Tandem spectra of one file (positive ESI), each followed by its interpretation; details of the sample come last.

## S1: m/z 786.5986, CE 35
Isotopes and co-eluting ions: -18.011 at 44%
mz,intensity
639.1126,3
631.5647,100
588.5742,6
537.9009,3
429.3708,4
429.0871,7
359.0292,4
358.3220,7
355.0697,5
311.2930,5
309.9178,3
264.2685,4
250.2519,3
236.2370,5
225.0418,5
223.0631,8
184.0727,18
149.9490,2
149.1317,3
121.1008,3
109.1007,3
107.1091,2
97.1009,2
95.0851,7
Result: Composition C44H85NO8P+; not identified further. Class: Glycerophospholipids. Confidence 0.99. Retention 8.7 min.
Fragment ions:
  m/z 95.0851 C7H11+
  m/z 184.0727 C5H15NO4P+
  m/z 236.2370 C16H30N+
  m/z 264.2685 C18H34N+
  m/z 311.2930 C20H39O2+
  m/z 631.5647 C41H75O4+

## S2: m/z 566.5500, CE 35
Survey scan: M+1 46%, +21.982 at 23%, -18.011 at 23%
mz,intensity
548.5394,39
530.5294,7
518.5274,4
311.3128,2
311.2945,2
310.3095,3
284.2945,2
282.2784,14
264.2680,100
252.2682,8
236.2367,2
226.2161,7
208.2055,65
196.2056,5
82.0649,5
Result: [M+H]+ of Cer 36:1;O2, C36H71NO3 (rule-based lipid annotation). Retention 8.7 min.
Fragment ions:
  m/z 82.0649 C5H8N+
  m/z 196.2056 C13H26N+
  m/z 208.2055 C14H26N+
  m/z 226.2161 C14H28NO+
  m/z 252.2682 C17H34N+
  m/z 264.2680 C18H34N+
  m/z 282.2784 C18H36NO+
  m/z 530.5294 C36H68NO+ (loss of 2 H2O)
  m/z 548.5394 C36H70NO2+ (loss of H2O)

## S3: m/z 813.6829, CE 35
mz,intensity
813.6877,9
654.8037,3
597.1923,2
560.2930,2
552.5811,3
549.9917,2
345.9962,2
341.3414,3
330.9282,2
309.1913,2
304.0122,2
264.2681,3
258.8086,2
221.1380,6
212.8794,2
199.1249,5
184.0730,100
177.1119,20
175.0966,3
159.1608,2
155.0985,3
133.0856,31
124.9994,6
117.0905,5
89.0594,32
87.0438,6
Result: [M+H]+ of SM 42:2;O2, C47H93N2O6P. Confidence 0.95. Retention 8.8 min.
Fragment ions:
  m/z 87.0438 C4H7O2+
  m/z 117.0905 C6H13O2+
  m/z 124.9994 C2H6O4P+
  m/z 184.0730 C5H15NO4P+
  m/z 813.6877 precursor

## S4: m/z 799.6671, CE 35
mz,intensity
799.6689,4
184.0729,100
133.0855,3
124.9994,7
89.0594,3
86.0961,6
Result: [M+H]+ of SM 41:2;O2, C46H91N2O6P. Confidence 0.97. Retention 8.7 min.
Fragment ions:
  m/z 86.0961 C5H12N+
  m/z 124.9994 C2H6O4P+
  m/z 184.0729 C5H15NO4P+
  m/z 799.6689 precursor

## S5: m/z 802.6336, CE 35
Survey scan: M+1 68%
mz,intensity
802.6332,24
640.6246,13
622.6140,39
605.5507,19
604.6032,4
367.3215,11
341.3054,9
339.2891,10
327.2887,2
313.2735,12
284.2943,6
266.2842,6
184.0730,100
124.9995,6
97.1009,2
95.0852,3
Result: PC 37:1, C45H88NO8P, [M+H]+; phosphatidylcholine by its class-specific fragments. Sum composition; the individual chains are not resolved. Retention 8.8 min.
Fragment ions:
  m/z 124.9995 C2H6O4P+
  m/z 184.0730 C5H15NO4P+
  m/z 266.2842 C18H36N+
  m/z 284.2943 C18H38NO+
  m/z 313.2735 C19H37O3+
  m/z 339.2891 C21H39O3+
  m/z 367.3215 C26H41N+•
  m/z 802.6332 precursor

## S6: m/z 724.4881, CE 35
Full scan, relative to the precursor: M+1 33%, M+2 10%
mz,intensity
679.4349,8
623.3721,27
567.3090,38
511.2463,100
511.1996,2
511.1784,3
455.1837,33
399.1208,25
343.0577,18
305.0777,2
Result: No confident match or formula. Retention 8.8 min.

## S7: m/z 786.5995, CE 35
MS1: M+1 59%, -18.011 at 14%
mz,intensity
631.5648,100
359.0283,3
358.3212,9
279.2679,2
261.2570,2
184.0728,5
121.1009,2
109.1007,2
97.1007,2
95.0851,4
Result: Composition C44H85NO8P+; not identified further. Class: Glycerophospholipids. Confidence 0.99. Retention 8.8 min.
Fragment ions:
  m/z 184.0728 C5H15NO4P+
  m/z 631.5648 C41H75O4+

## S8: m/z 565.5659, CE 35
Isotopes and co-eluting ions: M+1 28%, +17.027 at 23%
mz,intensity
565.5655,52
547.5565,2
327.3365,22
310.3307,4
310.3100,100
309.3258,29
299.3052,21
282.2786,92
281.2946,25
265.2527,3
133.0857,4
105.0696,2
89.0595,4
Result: Composition C36H73N2O2+; not identified further. Class: Fatty Acyls. Confidence 1.00. Retention 8.8 min.
Fragment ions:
  m/z 281.2946 C18H37N2+
  m/z 282.2786 C18H36NO+
  m/z 299.3052 C18H39N2O+
  m/z 309.3258 C20H41N2+
  m/z 310.3100 C20H40NO+
  m/z 327.3365 C20H43N2O+
  m/z 565.5655 precursor

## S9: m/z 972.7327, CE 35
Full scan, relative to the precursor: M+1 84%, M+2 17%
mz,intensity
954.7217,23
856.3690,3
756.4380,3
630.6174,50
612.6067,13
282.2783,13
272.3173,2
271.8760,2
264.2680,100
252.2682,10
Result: C54H102NO13+; most likely C54H101NO13 as [M+H]+. No structure assigned. Class: Sphingolipids. Confidence 0.97. Retention 8.8 min.
Fragment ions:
  m/z 252.2682 C17H34N+
  m/z 264.2680 C18H34N+
  m/z 282.2783 C18H36NO+
  m/z 612.6067 C42H78NO+
  m/z 630.6174 C42H80NO2+
  m/z 954.7217 C54H100NO12+ (loss of H2O)

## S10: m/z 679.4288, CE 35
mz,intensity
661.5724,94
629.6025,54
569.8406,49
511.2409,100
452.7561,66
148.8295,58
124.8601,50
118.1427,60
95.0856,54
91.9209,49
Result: Unassigned. Retention 8.8 min.

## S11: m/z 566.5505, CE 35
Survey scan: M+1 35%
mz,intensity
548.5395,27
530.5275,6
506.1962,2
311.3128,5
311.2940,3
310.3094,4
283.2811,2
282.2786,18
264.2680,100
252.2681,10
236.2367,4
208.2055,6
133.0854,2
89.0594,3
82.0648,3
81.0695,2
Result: Cer 18:1;O2/18:0, C36H71NO3, [M+H]+; ceramide by its class-specific fragments. Retention 8.8 min.
Fragment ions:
  m/z 208.2055 C14H26N+
  m/z 252.2681 C17H34N+
  m/z 264.2680 C18H34N+
  m/z 282.2786 C18H36NO+
  m/z 530.5275 C36H68NO+ (loss of 2 H2O)
  m/z 548.5395 C36H70NO2+ (loss of H2O)

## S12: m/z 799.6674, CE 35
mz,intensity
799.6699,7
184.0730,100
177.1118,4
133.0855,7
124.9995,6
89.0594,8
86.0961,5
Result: [M+H]+ of SM 41:2;O2, C46H91N2O6P. Confidence 0.95. Retention 8.8 min.
Fragment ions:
  m/z 86.0961 C5H12N+
  m/z 124.9995 C2H6O4P+
  m/z 184.0730 C5H15NO4P+
  m/z 799.6699 precursor

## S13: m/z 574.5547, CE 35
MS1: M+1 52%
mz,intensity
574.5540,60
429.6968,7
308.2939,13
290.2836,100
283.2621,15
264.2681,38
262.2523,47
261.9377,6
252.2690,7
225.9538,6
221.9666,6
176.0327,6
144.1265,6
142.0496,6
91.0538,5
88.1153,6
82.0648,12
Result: Composition C38H72NO2+; not identified further. Confidence 0.99. Retention 8.7 min.
Fragment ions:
  m/z 82.0648 C5H8N+
  m/z 91.0538 C7H7+
  m/z 262.2523 C18H32N+
  m/z 264.2681 C18H34N+
  m/z 283.2621 C18H35O2+
  m/z 290.2836 C20H36N+
  m/z 308.2939 C20H38NO+
  m/z 574.5540 precursor

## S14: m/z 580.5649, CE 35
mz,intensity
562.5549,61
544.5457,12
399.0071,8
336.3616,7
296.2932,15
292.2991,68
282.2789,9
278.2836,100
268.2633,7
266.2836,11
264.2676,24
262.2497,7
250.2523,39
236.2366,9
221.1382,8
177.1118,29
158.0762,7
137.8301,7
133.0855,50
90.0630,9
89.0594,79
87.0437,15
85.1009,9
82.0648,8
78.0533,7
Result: C37H74NO3+; most likely C37H73NO3 as [M+H]+. No structure assigned. Class: Sphingolipids. Confidence 0.96. Retention 8.8 min.
Fragment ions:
  m/z 82.0648 C5H8N+
  m/z 85.1009 C6H13+
  m/z 87.0437 C4H7O2+
  m/z 236.2366 C16H30N+
  m/z 250.2523 C17H32N+
  m/z 264.2676 C18H34N+
  m/z 266.2836 C18H36N+
  m/z 268.2633 C17H34NO+
  m/z 278.2836 C19H36N+
  m/z 282.2789 C18H36NO+
  m/z 292.2991 C20H38N+
  m/z 296.2932 C19H38NO+
  m/z 336.3616 C23H46N+
  m/z 562.5549 C37H72NO2+ (loss of H2O)

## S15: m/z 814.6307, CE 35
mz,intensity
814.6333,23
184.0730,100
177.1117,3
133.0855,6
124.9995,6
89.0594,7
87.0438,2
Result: C46H89NO8P+; most likely C46H88NO8P as [M+H]+. No structure assigned. Class: Glycerophospholipids. Confidence 0.98. Retention 8.7 min.
Fragment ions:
  m/z 124.9995 C2H6O4P+
  m/z 184.0730 C5H15NO4P+
  m/z 814.6333 precursor

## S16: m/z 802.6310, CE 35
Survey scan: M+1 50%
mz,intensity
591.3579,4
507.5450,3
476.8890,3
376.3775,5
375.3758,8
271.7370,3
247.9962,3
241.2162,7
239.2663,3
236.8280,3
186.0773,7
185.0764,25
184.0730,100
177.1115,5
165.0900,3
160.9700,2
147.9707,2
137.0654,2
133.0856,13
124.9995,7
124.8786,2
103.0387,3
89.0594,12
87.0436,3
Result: Fragments are those of a phosphatidylcholine. Mass fits PC 37:1, C45H88NO8P, as [M+H]+. Retention 8.8 min.
Fragment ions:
  m/z 124.9995 C2H6O4P+
  m/z 184.0730 C5H15NO4P+
  m/z 241.2162 C15H29O2+

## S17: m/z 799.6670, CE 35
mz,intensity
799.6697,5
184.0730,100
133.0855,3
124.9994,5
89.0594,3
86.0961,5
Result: [M+H]+ of SM 41:2;O2, C46H91N2O6P. Confidence 0.97. Retention 8.7 min.
Fragment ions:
  m/z 86.0961 C5H12N+
  m/z 124.9994 C2H6O4P+
  m/z 184.0730 C5H15NO4P+
  m/z 799.6697 precursor

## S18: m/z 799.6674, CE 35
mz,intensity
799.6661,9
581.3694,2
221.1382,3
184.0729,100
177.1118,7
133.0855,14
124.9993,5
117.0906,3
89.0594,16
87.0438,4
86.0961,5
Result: [M+H]+ of SM 41:2;O2, C46H91N2O6P. Confidence 0.95. Retention 8.9 min.
Fragment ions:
  m/z 86.0961 C5H12N+
  m/z 124.9993 C2H6O4P+
  m/z 184.0729 C5H15NO4P+
  m/z 799.6661 precursor

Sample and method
Source: Homo sapiens
Instrument: Obitrap ID-X Tribrid
This injection: method: reversed-phase C18, positive ESI, lipidomics; time: 219 days post-mortem; decomposition stage: Skeletonised; clinical group: deceased body donor; material: tibial bone
Dataset: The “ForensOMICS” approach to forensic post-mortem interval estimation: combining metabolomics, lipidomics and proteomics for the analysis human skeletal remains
